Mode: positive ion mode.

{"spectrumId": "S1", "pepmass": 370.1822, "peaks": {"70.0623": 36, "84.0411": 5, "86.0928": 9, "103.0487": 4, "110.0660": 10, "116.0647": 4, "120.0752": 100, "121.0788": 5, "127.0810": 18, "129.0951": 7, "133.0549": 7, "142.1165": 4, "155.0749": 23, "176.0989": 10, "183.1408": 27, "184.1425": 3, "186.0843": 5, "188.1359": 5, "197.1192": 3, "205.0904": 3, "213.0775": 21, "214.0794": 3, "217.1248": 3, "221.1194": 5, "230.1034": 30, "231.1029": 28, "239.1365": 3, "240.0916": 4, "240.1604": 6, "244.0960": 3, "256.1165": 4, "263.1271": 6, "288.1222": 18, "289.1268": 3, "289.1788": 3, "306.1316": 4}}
Unassigned. RT 3.2 min.

{"spectrumId": "S2", "pepmass": 336.2183, "chargeState": "1+", "peaks": {"85.1020": [1, "C6H13+"], "91.0543": [3, "C7H7+ benzyl/tropylium"], "95.0490": [1, "C6H7O+"], "95.0887": 1, "119.0485": [12, "C8H7O+"], "120.0516": 1, "123.0439": [22, "C7H7O2+"], "124.0460": 1, "136.0757": [100, "C8H10NO+ tyrosine immonium"], "137.0804": 7, "147.0445": [12, "C9H7O2+"], "155.1442": 2, "165.0551": [53, "C9H9O3+"], "166.0576": 4, "182.0814": [19, "C9H12NO3+"], "183.0845": 2, "218.1047": 1, "236.1185": 1}}
[M+H]+, C19H29NO4, CCCCCCCCCC(=O)NC(Cc1ccc(O)cc1)C(=O)O, C10:0 N-Acyl Tyrosine [level 2]. (Carboxylic acids and derivatives). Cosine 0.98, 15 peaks. RT 5.7 min.

{"spectrumId": "S3", "pepmass": 387.3216, "chargeState": "1+", "peaks": {"81.0704": 2, "83.0855": 1, "84.0809": [100, "C5H10N+"], "85.0850": 3, "95.0819": 1, "97.0979": 1, "107.0851": 2, "109.1003": 2, "112.0772": 1, "121.1019": 3, "123.1166": 2, "127.0864": 1, "129.1011": 7, "130.0864": [66, "C6H12NO2+"], "131.0905": 6, "135.1155": 3, "147.1129": [40, "C6H15N2O2+"], "148.1168": 3, "149.1311": 1, "205.1966": 5, "240.2319": 1, "306.2798": [22, "C20H36NO+"], "307.2845": 4, "324.3016": 2, "369.3120": [63, "C21H41N2O3+"], "370.3127": 14, "371.3203": 2, "387.3184": [2, "C21H43N2O4+ precursor"]}}
Ion C21H43N2O4+, likely [M+H]+ of C21H42N2O4; structure open. Likely class: Carboxylic acids and derivatives. (p = 0.95). RT 5.3 min.

{"spectrumId": "S4", "pepmass": 745.3556, "chargeState": "1+", "peaks": {"70.0624": 3, "120.0753": 9, "127.0808": 3, "155.0747": 15, "183.1413": [18, "C6H17F2N4+"], "211.1347": 4, "213.0775": 4, "230.1035": [100, "C11H12N5O+"], "231.1056": 14, "240.0874": [4, "C12H10N5O+"], "240.1602": [20, "C13H22NO3+"], "241.1631": 3, "256.1178": 6, "268.1538": [10, "C7H19FN7O3+"], "288.1217": 7, "306.1316": 5, "317.1721": 5, "341.2034": 14, "351.1875": 3, "369.1970": 13, "370.1996": 3, "375.1870": 3, "403.1801": 10, "440.2310": 5, "470.2560": 5, "471.2426": 5, "488.2656": [43, "C28H34N5O3+"], "489.2684": 13, "497.2500": 12, "498.2501": [15, "C29H32N5O3+"], "499.2525": 4, "516.2591": 46, "517.2621": 14, "613.3079": 3, "727.3459": 3, "745.3560": [56, "C38H44F3N10O3+ precursor"]}}
Best formula C38H43F3N10O3 as [M+H]+; not identified further. RT 3.2 min.

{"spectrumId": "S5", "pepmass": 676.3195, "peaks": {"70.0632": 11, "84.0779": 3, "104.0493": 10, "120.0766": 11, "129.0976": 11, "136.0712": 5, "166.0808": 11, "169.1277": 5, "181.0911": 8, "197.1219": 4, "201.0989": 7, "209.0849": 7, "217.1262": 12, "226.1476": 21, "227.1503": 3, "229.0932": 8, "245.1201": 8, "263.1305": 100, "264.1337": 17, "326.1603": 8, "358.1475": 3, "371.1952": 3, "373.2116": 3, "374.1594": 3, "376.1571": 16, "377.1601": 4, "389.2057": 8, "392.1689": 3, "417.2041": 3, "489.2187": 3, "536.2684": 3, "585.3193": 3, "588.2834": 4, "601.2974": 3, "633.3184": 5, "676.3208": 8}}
Unassigned. RT 3.9 min.

{"spectrumId": "S6", "pepmass": 344.2074, "chargeState": "1+", "peaks": {"70.0645": 2, "82.0649": 1, "96.0806": 1, "100.0751": 2, "126.0556": [9, "C6H8NO2+"], "128.0706": [7, "C6H10NO2+"], "140.0713": [9, "C7H10NO2+"], "142.0862": [19, "C7H12NO2+"], "144.0655": [18, "C6H10NO3+"], "145.0699": 1, "154.0503": 4, "158.0812": 2, "168.0655": [8, "C8H10NO3+"], "169.0707": 2, "172.0610": [46, "C7H10NO4+"], "173.0638": 3, "182.1188": 4, "184.1336": [4, "C10H18NO2+"], "186.0765": [36, "C8H12NO4+"], "187.0796": 3, "196.1342": [5, "C11H18NO2+"], "197.1377": 1, "198.1493": [7, "C11H20NO2+"], "200.1300": 3, "214.1424": 3, "224.1301": 1, "228.1234": [38, "C11H18NO4+"], "229.1268": 5, "242.0836": 1, "242.1391": [100, "C12H20NO4+"], "243.1438": 10, "244.1461": 2, "298.2018": [54, "C16H28NO4+"], "299.2053": 6, "300.2079": 1, "344.2085": [4, "C17H30NO6+ precursor"]}}
Ion C17H30NO6+, likely [M+H]+ of C17H29NO6; structure open. Likely class: Carboxylic acids and derivatives. (p = 0.91). RT 4.7 min.
Structure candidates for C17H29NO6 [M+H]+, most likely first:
  5% CC(C)COC(=O)CC(C(=O)OCC(C)C)N1CCCC1C(=O)O (in silico)
  5% CCCCOC(=O)CC(C(=O)OCCCC)N1CCCC1C(=O)O (in silico)
  90% something else

{"spectrumId": "S7", "pepmass": 258.2072, "chargeState": "1+", "peaks": {"69.0716": 4, "81.0703": [4, "C6H9+"], "86.0965": [100, "C5H12N+"], "87.1000": 8, "109.1020": [12, "C8H13+"], "127.1097": 4, "132.1012": [31, "C6H14NO2+"], "133.0680": 4, "133.1046": 6, "212.2397": 9}}
Ion C14H28NO3+, likely [M+H]+ of C14H27NO3; structure open. Likely class: Carboxylic acids and derivatives. (p = 0.94). RT 5.6 min.
Structure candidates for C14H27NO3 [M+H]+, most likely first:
  30% Leu-C8:0, CCCCCCCC(=O)NC(CC(C)C)C(=O)O
  11% 2-(octanoylamino)hexanoic acid, CCCCCCCC(=O)NC(CCCC)C(=O)O
  59% something else

{"spectrumId": "S8", "pepmass": 301.2126, "chargeState": "1+", "peaks": {"81.0700": [2, "C6H9+"], "83.0613": [6, "C4H7N2+"], "84.0447": [30, "C4H6NO+"], "85.1018": [3, "C6H13+"], "95.0849": [3, "C7H11+"], "101.0699": 4, "129.0659": [10, "C5H9N2O2+"], "130.0500": [100, "C5H8NO3+"], "131.0542": 5, "147.0771": [17, "C5H11N2O3+"], "155.1437": [4, "C10H19O+"], "172.1697": [13, "C10H22NO+"], "173.1743": 2}}
Level 2: Gln-C10:0 | C15H28N2O4 | [M+H]+ | CCCCCCCCCC(=O)NC(CCC(N)=O)C(=O)O Stereochemistry is not determined. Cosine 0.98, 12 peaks. RT 4.9 min.

{"spectrumId": "S9", "pepmass": 373.3066, "chargeState": "1+", "peaks": {"79.0548": 1, "81.0700": 1, "83.0865": 2, "84.0810": [100, "C5H10N+"], "85.0840": 6, "93.0699": 2, "95.0861": 2, "97.0649": 2, "97.1007": 1, "107.0859": 2, "109.1018": 3, "112.0759": 2, "121.1012": [6, "C9H13+"], "127.0867": 1, "129.1024": [8, "C6H13N2O+"], "130.0864": [73, "C6H12NO2+"], "131.0892": 5, "135.1168": [4, "C10H15+"], "147.1132": [39, "C6H15N2O2+"], "148.1163": 2, "149.1322": 2, "191.1798": [5, "C14H23+"], "226.2185": 1, "292.2642": [19, "C19H34NO+"], "293.2672": 3, "310.2741": 3, "355.2964": [59, "C20H39N2O3+"], "356.3000": 12, "357.3026": 1, "373.3078": [2, "C20H41N2O4+ precursor"]}}
Ion C20H41N2O4+, likely [M+H]+ of C20H40N2O4; structure open. (p = 1.00). RT 5.0 min.

{"spectrumId": "S10", "pepmass": 334.2379, "chargeState": "1+", "peaks": {"116.0713": [5, "C5H10NO2+"], "203.1426": [11, "C14H19O+"], "204.1458": 2, "219.1744": [100, "C15H23O+"], "220.1779": 13, "221.1844": 2}}
Ion formula C20H32NO3+; adduct and structure open. Likely class: Carboxylic acids and derivatives. (p = 1.00). RT 4.6 min.

{"spectrumId": "S11", "pepmass": 344.2076, "chargeState": "1+", "peaks": {"70.0660": 3, "96.0805": 3, "126.0551": [9, "C6H8NO2+"], "128.0695": 3, "140.0704": [12, "C7H10NO2+"], "142.0861": [18, "C7H12NO2+"], "143.0906": 1, "144.0655": [16, "C6H10NO3+"], "154.0499": 2, "158.0810": 2, "168.0655": [18, "C8H10NO3+"], "169.0677": 1, "172.0605": [47, "C7H10NO4+"], "173.0656": 3, "182.1184": 4, "184.1325": 1, "186.0763": [39, "C8H12NO4+"], "187.0791": 3, "196.1335": [9, "C11H18NO2+"], "198.1500": 7, "199.1518": 1, "200.1280": 2, "214.1456": 2, "224.1290": 3, "228.1237": [52, "C11H18NO4+"], "229.1273": 5, "242.1394": [100, "C12H20NO4+"], "243.1421": 10, "244.1457": 1, "298.2019": [70, "C16H28NO4+"], "299.2049": 8, "344.2066": [5, "C17H30NO6+ precursor"]}}
Ion C17H30NO6+, likely [M+H]+ of C17H29NO6; structure open. Likely class: Carboxylic acids and derivatives. (p = 0.91). RT 5.2 min.
Structure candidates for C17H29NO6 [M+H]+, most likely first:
  5% CC(C)COC(=O)CC(C(=O)OCC(C)C)N1CCCC1C(=O)O (in silico)
  5% CCCCOC(=O)CC(C(=O)OCCCC)N1CCCC1C(=O)O (in silico)
  90% something else

{"spectrumId": "S12", "pepmass": 371.2910, "chargeState": "1+", "peaks": {"79.0558": 3, "81.0694": 2, "84.0808": [100, "C5H10N+"], "85.0841": 5, "95.0845": 4, "97.0668": 2, "107.0866": 3, "109.0992": 4, "123.1150": 3, "129.0999": 4, "130.0866": [69, "C6H12NO2+"], "131.0892": 4, "147.1127": [31, "C6H15N2O2+"], "189.1618": 2, "207.1764": 3, "288.2369": 3, "290.2494": 17, "291.2549": 5, "307.2757": 3, "353.2797": [38, "C20H37N2O3+"], "354.2849": 9}}
Ion C20H39N2O4+, likely [M+H]+ of C20H38N2O4; structure open. Likely class: Carboxylic acids and derivatives. (p = 0.95). RT 4.7 min.

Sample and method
Source given for the study: food metagenome
Mass spectrometer: maXis
Study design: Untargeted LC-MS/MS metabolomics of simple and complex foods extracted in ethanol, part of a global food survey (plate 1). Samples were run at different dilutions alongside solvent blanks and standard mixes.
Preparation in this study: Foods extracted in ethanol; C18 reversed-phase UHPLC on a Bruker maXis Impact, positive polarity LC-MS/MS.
Dose: 1x dilution
Method: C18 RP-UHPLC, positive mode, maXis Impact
Extract: ethanol
Material: food
Project: FOOD Project - Plate 1
